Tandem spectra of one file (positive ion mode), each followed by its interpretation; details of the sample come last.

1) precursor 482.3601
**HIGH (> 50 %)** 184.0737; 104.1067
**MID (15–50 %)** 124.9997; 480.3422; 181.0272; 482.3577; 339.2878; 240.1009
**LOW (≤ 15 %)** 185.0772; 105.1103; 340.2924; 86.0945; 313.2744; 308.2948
C24H52NO6P, [M+H]+: LPC O-16:0 or an isomer (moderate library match). Compound class: ether lysophosphatidylcholine. Retention 3.8 min.
Peak assignments: 482.3577: C24H53NO6P+ (precursor); 184.0737: C5H15NO4P+; 124.9997: C2H6O4P+; 104.1067: C5H14NO+

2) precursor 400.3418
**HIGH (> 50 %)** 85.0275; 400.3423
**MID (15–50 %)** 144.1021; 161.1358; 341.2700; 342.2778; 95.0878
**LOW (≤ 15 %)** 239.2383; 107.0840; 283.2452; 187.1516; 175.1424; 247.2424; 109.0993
Lipid: CAR 16:0 (C23H45NO4, [M+H]+). Retention 3.9 min.
Peak assignments: 400.3423: C23H46NO4+ (precursor); 341.2700: C20H37O4+; 239.2383: C16H31O+; 144.1021: C7H14NO2+; 85.0275: C4H5O2+

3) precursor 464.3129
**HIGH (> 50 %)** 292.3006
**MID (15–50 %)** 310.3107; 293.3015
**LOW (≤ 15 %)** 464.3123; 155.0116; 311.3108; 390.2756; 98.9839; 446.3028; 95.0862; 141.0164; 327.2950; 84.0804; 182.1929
Ion C23H47NO6P+, likely [M+H]+ of C23H46NO6P; structure open. Class: Glycerophospholipids. Estimated probability 0.95. Retention 3.9 min.
Peak assignments: 464.3123: C23H47NO6P+ (precursor); 446.3028: C23H45NO5P+; 390.2756: C20H41NO4P+; 310.3107: C20H40NO+; 292.3006: C20H38N+; 98.9839: H4O4P+; 95.0862: C7H11+; 84.0804: C5H10N+
Structure candidates for C23H46NO6P [M+H]+, most likely first: CCCCCC=CCC=CCCCCCCCCNCCOP(=O)(O)OCC(O)CO (in silico) 14%; not listed 86%

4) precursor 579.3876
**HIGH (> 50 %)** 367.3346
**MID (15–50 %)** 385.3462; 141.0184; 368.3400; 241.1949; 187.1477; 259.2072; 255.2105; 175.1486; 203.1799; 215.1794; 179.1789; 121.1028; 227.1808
Composition C33H55O8+; not identified further. Class: Steroids and steroid derivatives. Estimated probability 0.99. Retention 3.9 min.
Peak assignments: 385.3462: C27H45O+; 367.3346: C27H43+; 259.2072: C18H27O+; 255.2105: C19H27+; 241.1949: C18H25+; 227.1808: C17H23+; 215.1794: C16H23+; 203.1799: C15H23+; 187.1477: C14H19+; 179.1789: C13H23+; 175.1486: C13H19+; 141.0184: C6H5O4+

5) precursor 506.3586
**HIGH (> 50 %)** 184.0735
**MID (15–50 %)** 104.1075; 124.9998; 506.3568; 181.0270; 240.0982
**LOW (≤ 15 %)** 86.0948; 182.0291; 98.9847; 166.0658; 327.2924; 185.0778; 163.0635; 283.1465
Lipid LPC O-18:2 (C26H52NO6P, [M+H]+); chains and positions are not fixed. Estimated probability 0.93. Retention 4.0 min.
Peak assignments: 506.3568: C26H53NO6P+ (precursor); 240.0982: C8H19NO5P+; 184.0735: C5H15NO4P+; 181.0270: C5H10O5P+; 166.0658: C12H8N+; 124.9998: C2H6O4P+; 104.1075: C5H14NO+; 98.9847: H4O4P+

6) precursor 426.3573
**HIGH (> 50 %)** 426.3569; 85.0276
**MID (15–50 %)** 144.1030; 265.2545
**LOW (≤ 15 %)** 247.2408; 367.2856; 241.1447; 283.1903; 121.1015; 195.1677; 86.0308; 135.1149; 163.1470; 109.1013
acylcarnitine; CAR 18:1; C25H47NO4; [M+H]+. The chain is known only by its carbons and double bonds. Retention 4.1 min.
Peak assignments: 426.3569: C25H48NO4+ (precursor); 367.2856: C22H39O4+; 283.1903: C16H27O4+; 247.2408: C18H31+; 241.1447: C13H21O4+; 163.1470: C12H19+; 121.1015: C9H13+; 109.1013: C8H13+; 85.0276: C4H5O2+

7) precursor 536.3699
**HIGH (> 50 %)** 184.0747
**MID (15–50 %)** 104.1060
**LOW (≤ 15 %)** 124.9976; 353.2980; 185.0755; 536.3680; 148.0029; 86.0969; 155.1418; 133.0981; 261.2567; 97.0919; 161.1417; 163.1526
Fragments are those of a lysophosphatidylcholine. Mass fits LPC 19:1, C27H54NO7P, as [M+H]+. Retention 4.1 min.
Peak assignments: 536.3680: C27H55NO7P+ (precursor); 261.2567: C19H33+; 184.0747: C12H10NO+; 104.1060: C5H14NO+; 86.0969: C5H12N+

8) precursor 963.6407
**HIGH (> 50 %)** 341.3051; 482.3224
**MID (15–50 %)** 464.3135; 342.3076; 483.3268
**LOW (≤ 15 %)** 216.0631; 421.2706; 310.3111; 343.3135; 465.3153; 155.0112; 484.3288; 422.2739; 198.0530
Composition C46H97N2O14P2+; not identified further. Class: Glycerophospholipids. Estimated probability 0.95. Retention 4.2 min.
Peak assignments: 482.3224: C23H49NO7P+; 341.3051: C21H41O3+; 310.3111: C20H40NO+; 216.0631: C5H15NO6P+; 155.0112: C3H8O5P+

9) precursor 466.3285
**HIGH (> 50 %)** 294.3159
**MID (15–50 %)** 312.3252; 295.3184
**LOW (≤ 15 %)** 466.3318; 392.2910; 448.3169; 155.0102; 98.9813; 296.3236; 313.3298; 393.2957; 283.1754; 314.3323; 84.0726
Ion C23H49NO6P+, likely [M+H]+ of C23H48NO6P; structure open. Class: Glycerophospholipids. Estimated probability 0.96. Retention 4.5 min.
Peak assignments: 466.3318: C23H49NO6P+ (precursor); 448.3169: C23H47NO5P+; 392.2910: C20H43NO4P+; 312.3252: C20H42NO+; 294.3159: C20H40N+; 155.0102: C3H8O5P+
Structure candidates for C23H48NO6P [M+H]+, most likely first: CCCCCCCCC=CCCCCCCCCNCCOP(=O)(O)OCC(O)CO (in silico) 9%; not listed 91%

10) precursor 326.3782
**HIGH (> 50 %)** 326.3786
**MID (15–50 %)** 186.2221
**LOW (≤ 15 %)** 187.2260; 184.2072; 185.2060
[M]+ of C22H48N: Didecyl-dimethylammonium, CCCCCCCCCC[N+](C)(C)CCCCCCCCCC, or an isomer much like it. Class: Organonitrogen compounds. Estimated probability 0.95. Retention 4.5 min.
Peak assignments: 326.3786: C22H48N+ (precursor); 186.2221: C12H28N+
Structure candidates for C22H48N [M]+, most likely first: Didecyl-dimethylammonium, CCCCCCCCCC[N+](C)(C)CCCCCCCCCC 48%; not listed 52%

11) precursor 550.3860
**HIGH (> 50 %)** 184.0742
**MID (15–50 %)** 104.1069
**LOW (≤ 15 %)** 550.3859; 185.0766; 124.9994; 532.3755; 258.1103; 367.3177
Lipid: LPC 20:1 (C28H56NO7P, [M+H]+). Retention 4.5 min.
Peak assignments: 550.3859: C28H57NO7P+ (precursor); 532.3755: C28H55NO6P+; 184.0742: C5H15NO4P+; 124.9994: C2H6O4P+; 104.1069: C5H14NO+

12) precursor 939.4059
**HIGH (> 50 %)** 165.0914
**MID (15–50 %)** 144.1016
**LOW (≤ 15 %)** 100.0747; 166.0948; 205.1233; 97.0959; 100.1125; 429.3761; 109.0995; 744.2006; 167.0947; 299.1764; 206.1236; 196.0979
Not annotated. Retention 4.5 min.

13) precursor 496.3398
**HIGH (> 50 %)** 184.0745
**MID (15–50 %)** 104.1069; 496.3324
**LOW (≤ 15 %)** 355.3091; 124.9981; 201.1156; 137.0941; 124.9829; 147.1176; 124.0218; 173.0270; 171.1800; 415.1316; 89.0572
LPC 16:0, C24H50NO7P, [M+H]+; lysophosphatidylcholine by its class-specific fragments. The spectrum gives chain length, not branching or attachment site. Retention 4.5 min.
Peak assignments: 147.1176: C11H15+; 104.1069: C5H14NO+

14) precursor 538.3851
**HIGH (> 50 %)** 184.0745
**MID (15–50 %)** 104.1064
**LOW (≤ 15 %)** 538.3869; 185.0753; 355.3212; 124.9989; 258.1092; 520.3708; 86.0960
lysophosphatidylcholine; LPC 19:0; C27H56NO7P; [M+H]+. The spectrum gives chain length, not branching or attachment site. Retention 4.6 min.
Peak assignments: 538.3869: C27H57NO7P+ (precursor); 355.3212: C22H43O3+; 258.1092: C8H21NO6P+; 184.0745: C12H10NO+; 124.9989: C2H6O4P+; 104.1064: C5H14NO+

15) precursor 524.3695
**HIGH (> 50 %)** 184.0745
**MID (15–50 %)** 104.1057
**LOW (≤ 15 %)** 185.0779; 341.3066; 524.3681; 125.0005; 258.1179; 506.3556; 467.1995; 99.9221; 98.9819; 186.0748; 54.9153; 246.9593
LPC 18:0, C26H54NO7P, [M+H]+; lysophosphatidylcholine by its class-specific fragments. Retention 4.7 min.
Peak assignments: 524.3681: C26H55NO7P+ (precursor); 341.3066: C21H41O3+; 184.0745: C12H10NO+; 125.0005: C2H6O4P+

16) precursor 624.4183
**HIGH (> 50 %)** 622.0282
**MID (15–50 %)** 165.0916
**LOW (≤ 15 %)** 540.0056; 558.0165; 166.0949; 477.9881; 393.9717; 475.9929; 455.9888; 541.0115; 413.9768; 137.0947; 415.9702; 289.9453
Unassigned. Retention 4.8 min.

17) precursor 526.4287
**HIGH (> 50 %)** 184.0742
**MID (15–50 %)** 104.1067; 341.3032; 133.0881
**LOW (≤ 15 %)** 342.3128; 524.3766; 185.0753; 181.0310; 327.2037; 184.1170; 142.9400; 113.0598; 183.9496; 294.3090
Not annotated. Retention 4.9 min.

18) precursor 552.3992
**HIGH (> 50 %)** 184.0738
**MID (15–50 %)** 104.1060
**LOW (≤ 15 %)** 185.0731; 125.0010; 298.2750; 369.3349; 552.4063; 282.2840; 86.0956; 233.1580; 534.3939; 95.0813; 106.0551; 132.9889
Lipid: LPC 20:0 (C28H58NO7P, [M+H]+). Retention 5.1 min.
Peak assignments: 552.4063: C28H59NO7P+ (precursor); 534.3939: C28H57NO6P+; 369.3349: C23H45O3+; 298.2750: C18H36NO2+; 184.0738: C5H15NO4P+; 104.1060: C5H14NO+; 86.0956: C5H12N+

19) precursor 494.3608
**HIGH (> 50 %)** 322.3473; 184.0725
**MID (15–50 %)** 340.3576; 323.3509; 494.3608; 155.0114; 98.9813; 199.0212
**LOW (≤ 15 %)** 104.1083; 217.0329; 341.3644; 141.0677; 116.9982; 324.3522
Ion C25H53NO6P+, likely [M+H]+ of C25H52NO6P; structure open. Class: Glycerophospholipids. Estimated probability 0.94. Retention 5.3 min.
Peak assignments: 494.3608: C25H53NO6P+ (precursor); 340.3576: C22H46NO+; 322.3473: C22H44N+; 184.0725: C5H15NO4P+; 155.0114: C3H8O5P+; 141.0677: C4H14O3P+

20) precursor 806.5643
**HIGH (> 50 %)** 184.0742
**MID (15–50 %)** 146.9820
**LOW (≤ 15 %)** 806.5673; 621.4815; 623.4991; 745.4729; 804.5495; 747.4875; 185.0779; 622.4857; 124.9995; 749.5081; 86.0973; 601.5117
Ion C46H81NO8P+, likely [M+H]+ of C46H80NO8P; structure open. Class: Glycerophospholipids. Estimated probability 0.91. Retention 5.3 min.
Peak assignments: 806.5673: C46H81NO8P+ (precursor); 749.5081: C43H74O8P+; 621.4815: C34H70O7P+; 184.0742: C5H15NO4P+; 124.9995: C2H6O4P+; 86.0973: C5H12N+

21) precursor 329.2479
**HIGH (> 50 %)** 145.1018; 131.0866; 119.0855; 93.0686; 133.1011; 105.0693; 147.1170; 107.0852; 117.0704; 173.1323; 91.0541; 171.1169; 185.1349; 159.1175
Composition C22H33O2+; not identified further. Class: Fatty Acyls. Estimated probability 1.00. Retention 5.4 min.
Peak assignments: 173.1323: C13H17+; 171.1169: C13H15+; 159.1175: C12H15+; 147.1170: C11H15+; 145.1018: C11H13+; 133.1011: C10H13+; 119.0855: C9H11+; 117.0704: C9H9+; 107.0852: C8H11+; 105.0693: C8H9+; 91.0541: C7H7+

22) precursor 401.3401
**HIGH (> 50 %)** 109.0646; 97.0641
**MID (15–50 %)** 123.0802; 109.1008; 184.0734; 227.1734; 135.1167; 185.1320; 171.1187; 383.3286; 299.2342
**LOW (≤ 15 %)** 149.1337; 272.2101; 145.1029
Composition C27H45O2+; not identified further. Class: Steroids and steroid derivatives. Estimated probability 0.99. Retention 5.7 min.
Peak assignments: 383.3286: C27H43O+; 185.1320: C14H17+; 135.1167: C10H15+; 123.0802: C8H11O+; 109.1008: C8H13+; 109.0646: C7H9O+; 97.0641: C6H9O+
Structure candidates for C27H44O2 [M+H]+, most likely first: 3-oxocholest-4-en-26-ol, CC(CO)CCCC(C)C1CCC2C3CCC4=CC(=O)CCC4(C)C3CCC12C 5%; 7-alpha-hydroxy-4-cholesten-3-one, CC(C)CCCC(C)C1CCC2C3C(O)CC4=CC(=O)CCC4(C)C3CCC12C 5%; CC(C)CC(O)CC(C)C1CCC2C3CCC4=CC(=O)CCC4(C)C3CCC12C 4%; not listed 86%

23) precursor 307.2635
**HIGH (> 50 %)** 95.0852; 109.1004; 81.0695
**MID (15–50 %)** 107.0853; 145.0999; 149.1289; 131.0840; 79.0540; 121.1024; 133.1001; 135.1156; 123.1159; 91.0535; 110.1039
Composition C20H35O2+; not identified further. Estimated probability 0.99. Retention 5.9 min.
Peak assignments: 133.1001: C10H13+; 123.1159: C9H15+; 109.1004: C8H13+; 107.0853: C8H11+; 95.0852: C7H11+; 91.0535: C7H7+; 81.0695: C6H9+; 79.0540: C6H7+

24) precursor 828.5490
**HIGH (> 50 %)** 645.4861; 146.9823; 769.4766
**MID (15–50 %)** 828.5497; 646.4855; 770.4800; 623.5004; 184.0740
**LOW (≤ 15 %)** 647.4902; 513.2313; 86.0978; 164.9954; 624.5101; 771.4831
Composition C46H80NNaO8P+; not identified further. Class: Glycerophospholipids. Estimated probability 0.98. Retention 6.1 min.
Peak assignments: 828.5497: C46H80NNaO8P+ (precursor); 769.4766: C43H71NaO8P+; 146.9823: C2H5NaO4P+

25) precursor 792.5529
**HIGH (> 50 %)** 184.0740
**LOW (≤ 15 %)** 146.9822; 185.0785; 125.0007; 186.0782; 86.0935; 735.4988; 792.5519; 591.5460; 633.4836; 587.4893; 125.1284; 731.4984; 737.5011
Ion C45H79NO8P+, likely [M+H]+ of C45H78NO8P; structure open. Class: Glycerophospholipids. Estimated probability 0.94. Retention 6.3 min.
Peak assignments: 792.5519: C45H79NO8P+ (precursor); 184.0740: C5H15NO4P+; 125.0007: C2H6O4P+

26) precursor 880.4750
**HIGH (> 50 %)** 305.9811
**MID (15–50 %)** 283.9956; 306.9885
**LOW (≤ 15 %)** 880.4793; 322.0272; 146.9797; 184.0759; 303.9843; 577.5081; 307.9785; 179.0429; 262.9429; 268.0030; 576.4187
Unknown. Retention 6.5 min.

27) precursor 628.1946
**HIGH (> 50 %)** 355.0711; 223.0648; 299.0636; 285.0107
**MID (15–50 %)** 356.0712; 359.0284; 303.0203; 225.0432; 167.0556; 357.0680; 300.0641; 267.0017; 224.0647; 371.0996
No annotation. Retention 6.6 min.

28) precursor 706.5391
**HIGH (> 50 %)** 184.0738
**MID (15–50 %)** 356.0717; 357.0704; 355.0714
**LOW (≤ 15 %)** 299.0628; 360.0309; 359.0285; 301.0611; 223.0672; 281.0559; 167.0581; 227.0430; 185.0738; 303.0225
phosphatidylcholine; PC 30:0; C38H76NO8P; [M+H]+. Retention 7.0 min.
Peak assignments: 184.0738: C5H15NO4P+

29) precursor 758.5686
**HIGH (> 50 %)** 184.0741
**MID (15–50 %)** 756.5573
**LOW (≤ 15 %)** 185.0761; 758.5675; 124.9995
[M+H]+ of PC 34:2, C42H80NO8P (rule-based lipid annotation). Retention 7.0 min.
Peak assignments: 758.5675: C42H81NO8P+ (precursor); 184.0741: C5H15NO4P+

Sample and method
Sample origin: Mus musculus
Instrument: impact
Genotype: ApoE knockout
Material: feces
Dataset: ApoE-Knockout Mice Hypoxia Antibiotics
Accession: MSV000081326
